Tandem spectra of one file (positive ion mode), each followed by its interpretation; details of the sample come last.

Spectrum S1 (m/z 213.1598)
67.0400 3
70.0655 4 C4H8N+
88.0759 100 C4H10NO+
111.0654 4
114.0555 6 C5H8NO2+ (loss of C6H13N)
131.0818 5 C5H11N2O2+ (loss of C6H10)
131.9301 7
149.9408 10
213.1604 42 precursor
-> Ion C11H21N2O2+, likely [M+H]+ of C11H20N2O2; structure open. Confidence 0.95. Elutes at 36 s.
Chance of each structure for C11H20N2O2 [M+H]+: N-cyclohexylmorpholine-4-carboxamide, O=C(NC1CCCCC1)N1CCOCC1 24%; not listed 76%

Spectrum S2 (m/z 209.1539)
57.0706 7 C4H9+
80.9484 8
82.9453 7
84.9603 13
95.0861 9 C7H11+
107.0860 9 C8H11+
135.0807 34 C9H11O+ (loss of C4H10O)
135.1173 7 C10H15+ (loss of C3H6O2)
153.0918 9 C9H13O2+ (loss of C4H8)
209.1538 100 precursor
-> Ion formula C13H21O2+; adduct and structure open. Confidence 0.97. Elutes at 136 s.
Chance of each structure for C13H20O2 [M+H]+: [(2Z,4S)-4-ethenyl-2,5-dimethylhexa-2,5-dienyl] propanoate, C=CC(C=C(C)COC(=O)CC)C(=C)C 9%; CC1(C)OC1CCC1=CCCC(C=O)C1 4%; not listed 87%

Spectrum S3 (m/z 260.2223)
56.0500 7 C3H6N+
57.0703 9 C4H9+
74.0604 15 C3H8NO+
74.9313 12
88.0760 37 C4H10NO+
107.0995 7
149.0240 13
200.0928 18
214.2172 46 C13H28NO+ (loss of CH2O2)
260.2224 100 precursor
-> Ion C14H30NO3+, likely [M+H]+ of C14H29NO3; structure open. Confidence 0.96. Elutes at 133 s.
Chance of each structure for C14H29NO3 [M+H]+: CCCCCCCCCCN(CCO)CC(=O)O (in silico) 19%; not listed 81%

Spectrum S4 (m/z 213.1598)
70.9004 3
83.0859 5 C6H11+
88.0759 100 C4H10NO+
114.0553 6 C5H8NO2+ (loss of C6H13N)
131.0820 5 C5H11N2O2+ (loss of C6H10)
131.9303 5
149.9408 13
213.1603 32 precursor
-> Ion C11H21N2O2+, likely [M+H]+ of C11H20N2O2; structure open. Confidence 0.96. Elutes at 6 s.
Chance of each structure for C11H20N2O2 [M+H]+: N-cyclohexylmorpholine-4-carboxamide, O=C(NC1CCCCC1)N1CCOCC1 25%; not listed 75%

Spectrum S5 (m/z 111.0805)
55.0549 16 C4H7+ (loss of C3H4O)
67.0546 3 C5H7+ (loss of C2H4O)
69.9343 3
70.0657 5
83.0858 6 C6H11+ (loss of CO)
91.0543 6
93.0699 25 C7H9+ (loss of H2O)
94.0289 6
95.0493 3 C6H7O+ (loss of CH4)
111.0806 100 precursor
-> Level 4: C7H11O+. Elutes at 119 s.

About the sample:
Acquired on: Q Exactive
Run type: blank
Study: Cheese culture extracts 20190516
